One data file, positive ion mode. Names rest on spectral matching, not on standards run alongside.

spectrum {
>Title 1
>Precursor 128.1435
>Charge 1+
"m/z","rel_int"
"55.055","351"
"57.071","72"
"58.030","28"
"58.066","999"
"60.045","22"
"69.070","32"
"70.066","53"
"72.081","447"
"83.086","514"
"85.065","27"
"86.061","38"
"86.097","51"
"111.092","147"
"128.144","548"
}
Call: Likely formula C8H17N ([M+H]+, ion C8H18N+). Class: Organonitrogen compounds. Confidence 0.91. It comes off at 13.1 min.
Ranked candidates for C8H17N [M+H]+: 10% N-ethylhex-2-en-1-amine, CCCC=CCNCC | 8% N,N,4-trimethylpent-3-en-1-amine, CC(C)=CCCN(C)C | 82% none of these
Fragment ions: 55.055: C4H7+ (loss of C4H11N) | 57.071: C4H9+ (loss of C4H9N) | 58.066: C3H8N+ (loss of C5H10) | 70.066: C4H8N+ (loss of C4H10) | 72.081: C4H10N+ (loss of C4H8) | 83.086: C6H11+ (loss of C2H7N) | 86.097: C5H12N+ (loss of C3H6) | 128.144: C8H18N+ (precursor)

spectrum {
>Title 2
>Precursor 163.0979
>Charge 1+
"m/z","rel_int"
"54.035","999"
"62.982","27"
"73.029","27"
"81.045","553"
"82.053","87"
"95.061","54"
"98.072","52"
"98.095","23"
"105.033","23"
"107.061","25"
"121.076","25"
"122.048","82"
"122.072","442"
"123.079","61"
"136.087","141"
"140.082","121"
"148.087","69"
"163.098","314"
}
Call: Ion formula C8H11N4+; adduct and structure open. Confidence 1.00. It comes off at 13.1 min.
Fragment ions: 54.035: C3H4N+ (loss of C5H7N3) | 81.045: C4H5N2+ (loss of C4H6N2) | 95.061: C5H7N2+ (loss of C3H4N2) | 98.072: C4H8N3+ (loss of C4H3N) | 122.072: C6H8N3+ (loss of C2H3N) | 136.087: C7H10N3+ (loss of HCN) | 163.098: C8H11N4+ (precursor)

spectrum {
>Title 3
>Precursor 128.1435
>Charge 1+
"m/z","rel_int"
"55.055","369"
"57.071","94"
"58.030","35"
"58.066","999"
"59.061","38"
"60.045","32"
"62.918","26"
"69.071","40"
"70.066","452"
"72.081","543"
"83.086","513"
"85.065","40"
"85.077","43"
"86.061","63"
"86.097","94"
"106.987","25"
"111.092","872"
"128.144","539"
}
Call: Likely formula C8H17N ([M+H]+, ion C8H18N+). Class: Organonitrogen compounds. Confidence 0.91. It comes off at 13.2 min.
Ranked candidates for C8H17N [M+H]+: 10% N-ethylhex-2-en-1-amine, CCCC=CCNCC | 8% N,N,4-trimethylpent-3-en-1-amine, CC(C)=CCCN(C)C | 82% none of these
Fragment ions: 55.055: C4H7+ (loss of C4H11N) | 57.071: C4H9+ (loss of C4H9N) | 58.066: C3H8N+ (loss of C5H10) | 69.071: C5H9+ (loss of C3H9N) | 70.066: C4H8N+ (loss of C4H10) | 72.081: C4H10N+ (loss of C4H8) | 83.086: C6H11+ (loss of C2H7N) | 86.097: C5H12N+ (loss of C3H6) | 128.144: C8H18N+ (precursor)

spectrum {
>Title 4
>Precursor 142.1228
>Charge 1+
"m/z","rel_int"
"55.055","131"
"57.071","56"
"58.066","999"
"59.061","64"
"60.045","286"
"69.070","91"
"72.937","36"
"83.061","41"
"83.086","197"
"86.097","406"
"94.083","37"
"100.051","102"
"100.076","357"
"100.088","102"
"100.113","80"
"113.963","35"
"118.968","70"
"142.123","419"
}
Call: Ion formula C8H16NO+; adduct and structure open. Confidence 0.99. It comes off at 13.1 min.
Ranked candidates for C8H15NO [M+H]+: 14% N-(2-methylpent-4-en-2-yl)acetamide, C=CCC(C)(C)NC(C)=O | 86% none of these
Fragment ions: 55.055: C4H7+ (loss of C4H9NO) | 57.071: C4H9+ (loss of C4H7NO) | 58.066: C3H8N+ (loss of C5H8O) | 60.045: C2H6NO+ (loss of C6H10) | 69.070: C5H9+ (loss of C3H7NO) | 83.086: C6H11+ (loss of C2H5NO) | 86.097: C5H12N+ (loss of C3H4O) | 100.076: C5H10NO+ (loss of C3H6) | 100.113: C6H14N+ (loss of C2H2O) | 142.123: C8H16NO+ (precursor)

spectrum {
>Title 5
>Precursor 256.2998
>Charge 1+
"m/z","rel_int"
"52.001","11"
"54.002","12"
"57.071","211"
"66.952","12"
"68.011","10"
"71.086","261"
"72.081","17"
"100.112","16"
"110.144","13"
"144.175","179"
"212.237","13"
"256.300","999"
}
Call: Ion formula C17H38N+; adduct and structure open. Class: Organonitrogen compounds. Confidence 1.00. It comes off at 13.3 min.
Fragment ions: 57.071: C4H9+ (loss of C13H29N) | 71.086: C5H11+ (loss of C12H27N) | 72.081: C4H10N+ (loss of C13H28) | 100.112: C6H14N+ (loss of C11H24) | 144.175: C9H22N+ (loss of C8H16) | 212.237: C14H30N+ (loss of C3H8) | 256.300: C17H38N+ (precursor)

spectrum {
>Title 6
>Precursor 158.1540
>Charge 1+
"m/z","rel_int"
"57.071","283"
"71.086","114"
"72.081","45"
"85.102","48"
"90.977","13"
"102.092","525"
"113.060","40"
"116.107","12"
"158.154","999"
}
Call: Likely formula C9H19NO ([M+H]+, ion C9H20NO+). Confidence 0.94. It comes off at 13.3 min.
Fragment ions: 57.071: C4H9+ (loss of C5H11NO) | 71.086: C5H11+ (loss of C4H9NO) | 72.081: C4H10N+ (loss of C5H10O) | 85.102: C6H13+ (loss of C3H7NO) | 102.092: C5H12NO+ (loss of C4H8) | 158.154: C9H20NO+ (precursor)

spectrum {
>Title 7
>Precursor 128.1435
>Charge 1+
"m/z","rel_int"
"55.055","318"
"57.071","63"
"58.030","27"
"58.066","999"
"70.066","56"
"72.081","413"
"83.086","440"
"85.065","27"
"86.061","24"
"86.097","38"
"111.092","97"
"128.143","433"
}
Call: Likely formula C8H17N ([M+H]+, ion C8H18N+). Class: Organonitrogen compounds. Confidence 0.91. It comes off at 13.3 min.
Ranked candidates for C8H17N [M+H]+: 10% N-ethylhex-2-en-1-amine, CCCC=CCNCC | 8% N,N,4-trimethylpent-3-en-1-amine, CC(C)=CCCN(C)C | 82% none of these
Fragment ions: 55.055: C4H7+ (loss of C4H11N) | 57.071: C4H9+ (loss of C4H9N) | 58.066: C3H8N+ (loss of C5H10) | 70.066: C4H8N+ (loss of C4H10) | 72.081: C4H10N+ (loss of C4H8) | 83.086: C6H11+ (loss of C2H7N) | 128.143: C8H18N+ (precursor)

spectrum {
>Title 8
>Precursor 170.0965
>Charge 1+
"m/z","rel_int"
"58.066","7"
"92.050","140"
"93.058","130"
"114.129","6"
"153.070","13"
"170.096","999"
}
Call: Ion formula C12H12N+; adduct and structure open. Class: Benzene and substituted derivatives. Confidence 1.00. It comes off at 13.2 min.
Fragment ions: 92.050: C6H6N+ (loss of C6H6) | 93.058: C6H7N+• | 153.070: C12H9+ (loss of NH3) | 170.096: C12H12N+ (precursor)

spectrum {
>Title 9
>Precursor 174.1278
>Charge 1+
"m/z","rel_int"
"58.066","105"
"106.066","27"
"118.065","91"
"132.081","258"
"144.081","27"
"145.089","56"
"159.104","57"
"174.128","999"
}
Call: [M+H]+ of 2,2,4-Trimethyl-1,2-dihydroquinoline (C12H15N); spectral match. CC1=CC(C)(C)Nc2ccccc21. Belongs to Organoheterocyclic compounds > Quinolines and derivatives. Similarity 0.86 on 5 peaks. It comes off at 13.3 min.
Fragment ions: 118.065: C8H8N+ (loss of C4H8) | 132.081: C9H10N+ (loss of C3H6) | 144.081: C10H10N+ (loss of C2H6) | 145.089: C10H11N+• | 159.104: C11H13N+• | 174.128: C12H16N+ (precursor)

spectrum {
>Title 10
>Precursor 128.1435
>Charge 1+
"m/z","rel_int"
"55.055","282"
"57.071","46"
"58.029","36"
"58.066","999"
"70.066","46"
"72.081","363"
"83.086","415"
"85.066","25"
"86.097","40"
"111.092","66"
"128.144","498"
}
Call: Likely formula C8H17N ([M+H]+, ion C8H18N+). Class: Organonitrogen compounds. Confidence 0.91. It comes off at 13.4 min.
Ranked candidates for C8H17N [M+H]+: 10% N-ethylhex-2-en-1-amine, CCCC=CCNCC | 8% N,N,4-trimethylpent-3-en-1-amine, CC(C)=CCCN(C)C | 82% none of these
Fragment ions: 55.055: C4H7+ (loss of C4H11N) | 57.071: C4H9+ (loss of C4H9N) | 58.066: C3H8N+ (loss of C5H10) | 70.066: C4H8N+ (loss of C4H10) | 72.081: C4H10N+ (loss of C4H8) | 83.086: C6H11+ (loss of C2H7N) | 128.144: C8H18N+ (precursor)

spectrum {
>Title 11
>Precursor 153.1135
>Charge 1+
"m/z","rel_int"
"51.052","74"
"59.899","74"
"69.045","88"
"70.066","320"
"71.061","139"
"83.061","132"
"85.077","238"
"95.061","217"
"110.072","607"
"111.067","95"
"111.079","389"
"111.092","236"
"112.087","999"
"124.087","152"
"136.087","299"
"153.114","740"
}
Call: Ion formula C7H13N4+; adduct and structure open. Confidence 1.00. It comes off at 13.2 min.
Fragment ions: 69.045: C3H5N2+ (loss of C4H8N2) | 70.066: C4H8N+ (loss of C3H5N3) | 71.061: C3H7N2+ (loss of C4H6N2) | 83.061: C4H7N2+ (loss of C3H6N2) | 85.077: C4H9N2+ (loss of C3H4N2) | 95.061: C5H7N2+ (loss of C2H6N2) | 110.072: C5H8N3+ (loss of C2H5N) | 111.067: C4H7N4+ (loss of C3H6) | 111.092: C6H11N2+ (loss of CH2N2) | 112.087: C5H10N3+ (loss of C2H3N) | 124.087: C6H10N3+ (loss of CH3N) | 136.087: C7H10N3+ (loss of NH3) | 153.114: C7H13N4+ (precursor)

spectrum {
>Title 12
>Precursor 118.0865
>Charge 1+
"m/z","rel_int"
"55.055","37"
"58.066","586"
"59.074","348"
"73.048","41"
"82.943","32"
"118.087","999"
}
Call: Ion formula C5H12NO2+; adduct and structure open. Confidence 1.00. It comes off at 13.3 min.
Fragment ions: 55.055: C4H7+ (loss of CH5NO2) | 58.066: C3H8N+ (loss of C2H4O2) | 118.087: C5H12NO2+ (precursor)

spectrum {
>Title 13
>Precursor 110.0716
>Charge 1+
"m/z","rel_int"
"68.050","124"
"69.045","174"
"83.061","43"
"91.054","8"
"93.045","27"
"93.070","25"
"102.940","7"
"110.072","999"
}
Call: Ion formula C5H8N3+; adduct and structure open. Confidence 1.00. It comes off at 13.3 min.
Fragment ions: 68.050: C4H6N+ (loss of CH2N2) | 69.045: C3H5N2+ (loss of C2H3N) | 83.061: C4H7N2+ (loss of HCN) | 93.045: C5H5N2+ (loss of NH3) | 110.072: C5H8N3+ (precursor)

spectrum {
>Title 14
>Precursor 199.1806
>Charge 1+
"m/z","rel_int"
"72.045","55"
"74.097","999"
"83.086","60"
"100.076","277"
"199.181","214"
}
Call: Likely formula C11H22N2O ([M+H]+, ion C11H23N2O+). Class: Organic carbonic acids and derivatives. Confidence 0.96. It comes off at 13.3 min.
Ranked candidates for C11H22N2O [M+H]+: 20% 3-cyclohexyl-1,1-diethylurea, CCN(CC)C(=O)NC1CCCCC1 | 80% none of these
Fragment ions: 72.045: C3H6NO+ (loss of C8H17N) | 74.097: C4H12N+ (loss of C7H11NO) | 83.086: C6H11+ (loss of C5H12N2O) | 100.076: C5H10NO+ (loss of C6H13N) | 199.181: C11H23N2O+ (precursor)

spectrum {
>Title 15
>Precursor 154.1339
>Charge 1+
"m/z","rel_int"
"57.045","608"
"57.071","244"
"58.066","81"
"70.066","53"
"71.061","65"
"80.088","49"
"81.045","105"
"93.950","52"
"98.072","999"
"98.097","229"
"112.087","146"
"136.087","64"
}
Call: Likely formula C8H15N3 ([M+H]+, ion C8H16N3+). Confidence 0.94. It comes off at 13.1 min.
Fragment ions: 57.045: C2H5N2+ (loss of C6H11N) | 57.071: C4H9+ (loss of C4H7N3) | 58.066: C3H8N+ (loss of C5H8N2) | 70.066: C4H8N+ (loss of C4H8N2) | 71.061: C3H7N2+ (loss of C5H9N) | 81.045: C4H5N2+ (loss of C4H11N) | 98.072: C4H8N3+ (loss of C4H8) | 98.097: C6H12N+ (loss of C2H4N2) | 112.087: C5H10N3+ (loss of C3H6)

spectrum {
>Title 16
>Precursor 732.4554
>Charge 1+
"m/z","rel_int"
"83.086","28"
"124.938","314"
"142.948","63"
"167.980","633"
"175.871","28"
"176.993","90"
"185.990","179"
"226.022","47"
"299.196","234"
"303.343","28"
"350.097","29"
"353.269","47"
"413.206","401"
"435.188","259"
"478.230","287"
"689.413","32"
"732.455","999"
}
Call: No annotation. It comes off at 13.2 min.

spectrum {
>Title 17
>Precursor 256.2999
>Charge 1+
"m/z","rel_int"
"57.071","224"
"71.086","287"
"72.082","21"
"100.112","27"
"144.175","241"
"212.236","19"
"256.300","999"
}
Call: Ion formula C17H38N+; adduct and structure open. Class: Organonitrogen compounds. Confidence 1.00. It comes off at 13.2 min.
Fragment ions: 57.071: C4H9+ (loss of C13H29N) | 71.086: C5H11+ (loss of C12H27N) | 72.082: C4H10N+ (loss of C13H28) | 100.112: C6H14N+ (loss of C11H24) | 144.175: C9H22N+ (loss of C8H16) | 256.300: C17H38N+ (precursor)

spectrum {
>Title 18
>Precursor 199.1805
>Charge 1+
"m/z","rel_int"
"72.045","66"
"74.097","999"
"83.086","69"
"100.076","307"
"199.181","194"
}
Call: Likely formula C11H22N2O ([M+H]+, ion C11H23N2O+). Class: Organic carbonic acids and derivatives. Confidence 0.96. It comes off at 13.3 min.
Ranked candidates for C11H22N2O [M+H]+: 20% 3-cyclohexyl-1,1-diethylurea, CCN(CC)C(=O)NC1CCCCC1 | 80% none of these
Fragment ions: 72.045: C3H6NO+ (loss of C8H17N) | 74.097: C4H12N+ (loss of C7H11NO) | 83.086: C6H11+ (loss of C5H12N2O) | 100.076: C5H10NO+ (loss of C6H13N) | 199.181: C11H23N2O+ (precursor)

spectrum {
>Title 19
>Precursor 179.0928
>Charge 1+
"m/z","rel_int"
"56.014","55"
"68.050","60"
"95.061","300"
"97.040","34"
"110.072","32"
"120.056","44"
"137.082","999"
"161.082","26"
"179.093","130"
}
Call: Ion formula C8H11N4O+; adduct and structure open. Confidence 1.00. It comes off at 13.2 min.
Fragment ions: 56.014: C2H2NO+ (loss of C6H9N3) | 68.050: C4H6N+ (loss of C4H5N3O) | 95.061: C5H7N2+ (loss of C3H4N2O) | 120.056: C6H6N3+ (loss of C2H5NO) | 137.082: C6H9N4+ (loss of C2H2O) | 179.093: C8H11N4O+ (precursor)

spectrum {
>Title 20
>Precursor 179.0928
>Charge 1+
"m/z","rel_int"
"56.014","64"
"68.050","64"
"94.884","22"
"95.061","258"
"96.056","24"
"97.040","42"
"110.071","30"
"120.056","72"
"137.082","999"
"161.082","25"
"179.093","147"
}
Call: Ion formula C8H11N4O+; adduct and structure open. Confidence 1.00. It comes off at 13.1 min.
Fragment ions: 56.014: C2H2NO+ (loss of C6H9N3) | 68.050: C4H6N+ (loss of C4H5N3O) | 95.061: C5H7N2+ (loss of C3H4N2O) | 97.040: C4H5N2O+ (loss of C4H6N2) | 120.056: C6H6N3+ (loss of C2H5NO) | 137.082: C6H9N4+ (loss of C2H2O) | 179.093: C8H11N4O+ (precursor)

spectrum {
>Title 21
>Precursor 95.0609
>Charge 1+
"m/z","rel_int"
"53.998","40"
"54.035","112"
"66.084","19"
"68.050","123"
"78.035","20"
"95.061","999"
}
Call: Ion formula C5H7N2+; adduct and structure open. Confidence 0.93. It comes off at 13.1 min.
Fragment ions: 54.035: C3H4N+ (loss of C2H3N) | 68.050: C4H6N+ (loss of HCN) | 78.035: C5H4N+ (loss of NH3) | 95.061: C5H7N2+ (precursor)

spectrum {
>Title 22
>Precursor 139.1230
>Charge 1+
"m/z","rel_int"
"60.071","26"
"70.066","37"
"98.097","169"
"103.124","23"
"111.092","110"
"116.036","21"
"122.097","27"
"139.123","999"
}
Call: Ion formula C8H15N2+; adduct and structure open. Confidence 1.00. It comes off at 13.2 min.
Fragment ions: 70.066: C4H8N+ (loss of C4H7N) | 98.097: C6H12N+ (loss of C2H3N) | 111.092: C6H11N2+ (loss of C2H4) | 122.097: C8H12N+ (loss of NH3) | 139.123: C8H15N2+ (precursor)

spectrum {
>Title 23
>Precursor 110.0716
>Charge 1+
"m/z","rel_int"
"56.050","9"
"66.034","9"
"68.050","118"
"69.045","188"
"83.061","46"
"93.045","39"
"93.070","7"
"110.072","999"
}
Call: Ion formula C5H8N3+; adduct and structure open. Confidence 1.00. It comes off at 13.2 min.
Fragment ions: 56.050: C3H6N+ (loss of C2H2N2) | 66.034: C4H4N+ (loss of CH4N2) | 68.050: C4H6N+ (loss of CH2N2) | 69.045: C3H5N2+ (loss of C2H3N) | 83.061: C4H7N2+ (loss of HCN) | 93.045: C5H5N2+ (loss of NH3) | 110.072: C5H8N3+ (precursor)

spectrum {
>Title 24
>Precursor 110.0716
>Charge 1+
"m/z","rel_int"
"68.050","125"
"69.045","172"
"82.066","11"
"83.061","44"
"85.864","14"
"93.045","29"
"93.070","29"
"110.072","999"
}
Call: Ion formula C5H8N3+; adduct and structure open. Confidence 1.00. It comes off at 13.3 min.
Fragment ions: 68.050: C4H6N+ (loss of CH2N2) | 69.045: C3H5N2+ (loss of C2H3N) | 83.061: C4H7N2+ (loss of HCN) | 93.045: C5H5N2+ (loss of NH3) | 110.072: C5H8N3+ (precursor)

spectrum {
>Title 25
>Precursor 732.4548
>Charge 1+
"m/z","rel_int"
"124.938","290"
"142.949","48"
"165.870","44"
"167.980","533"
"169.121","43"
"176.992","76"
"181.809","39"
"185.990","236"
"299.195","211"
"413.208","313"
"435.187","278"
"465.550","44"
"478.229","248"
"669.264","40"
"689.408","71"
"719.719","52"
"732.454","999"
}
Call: Unknown. It comes off at 13.3 min.

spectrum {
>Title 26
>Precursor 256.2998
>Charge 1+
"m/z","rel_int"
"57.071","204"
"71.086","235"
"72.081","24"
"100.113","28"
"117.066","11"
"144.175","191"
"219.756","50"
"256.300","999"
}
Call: Ion formula C17H38N+; adduct and structure open. Class: Organonitrogen compounds. Confidence 1.00. It comes off at 13.1 min.
Fragment ions: 57.071: C4H9+ (loss of C13H29N) | 71.086: C5H11+ (loss of C12H27N) | 72.081: C4H10N+ (loss of C13H28) | 100.113: C6H14N+ (loss of C11H24) | 144.175: C9H22N+ (loss of C8H16) | 256.300: C17H38N+ (precursor)

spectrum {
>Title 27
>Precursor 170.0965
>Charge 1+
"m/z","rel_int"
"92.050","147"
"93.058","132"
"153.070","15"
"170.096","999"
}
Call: Ion formula C12H12N+; adduct and structure open. Class: Benzene and substituted derivatives. Confidence 1.00. It comes off at 13.3 min.
Fragment ions: 92.050: C6H6N+ (loss of C6H6) | 93.058: C6H7N+• | 153.070: C12H9+ (loss of NH3) | 170.096: C12H12N+ (precursor)

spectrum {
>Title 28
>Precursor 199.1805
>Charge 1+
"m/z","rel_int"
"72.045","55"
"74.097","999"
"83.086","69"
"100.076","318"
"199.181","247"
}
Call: Likely formula C11H22N2O ([M+H]+, ion C11H23N2O+). Class: Organic carbonic acids and derivatives. Confidence 0.96. It comes off at 13.2 min.
Ranked candidates for C11H22N2O [M+H]+: 20% 3-cyclohexyl-1,1-diethylurea, CCN(CC)C(=O)NC1CCCCC1 | 80% none of these
Fragment ions: 72.045: C3H6NO+ (loss of C8H17N) | 74.097: C4H12N+ (loss of C7H11NO) | 83.086: C6H11+ (loss of C5H12N2O) | 100.076: C5H10NO+ (loss of C6H13N) | 199.181: C11H23N2O+ (precursor)

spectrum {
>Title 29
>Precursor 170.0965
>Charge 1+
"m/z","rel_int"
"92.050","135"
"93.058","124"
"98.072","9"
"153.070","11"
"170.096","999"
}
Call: Ion formula C12H12N+; adduct and structure open. Class: Benzene and substituted derivatives. Confidence 1.00. It comes off at 13.1 min.
Fragment ions: 92.050: C6H6N+ (loss of C6H6) | 93.058: C6H7N+• | 153.070: C12H9+ (loss of NH3) | 170.096: C12H12N+ (precursor)

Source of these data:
Source: Escherichia coli
Mass spectrometer: Q Exactive HF
Preparation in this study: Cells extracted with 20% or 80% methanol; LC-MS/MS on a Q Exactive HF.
Extract: 80% methanol
Genotype: wild type
Data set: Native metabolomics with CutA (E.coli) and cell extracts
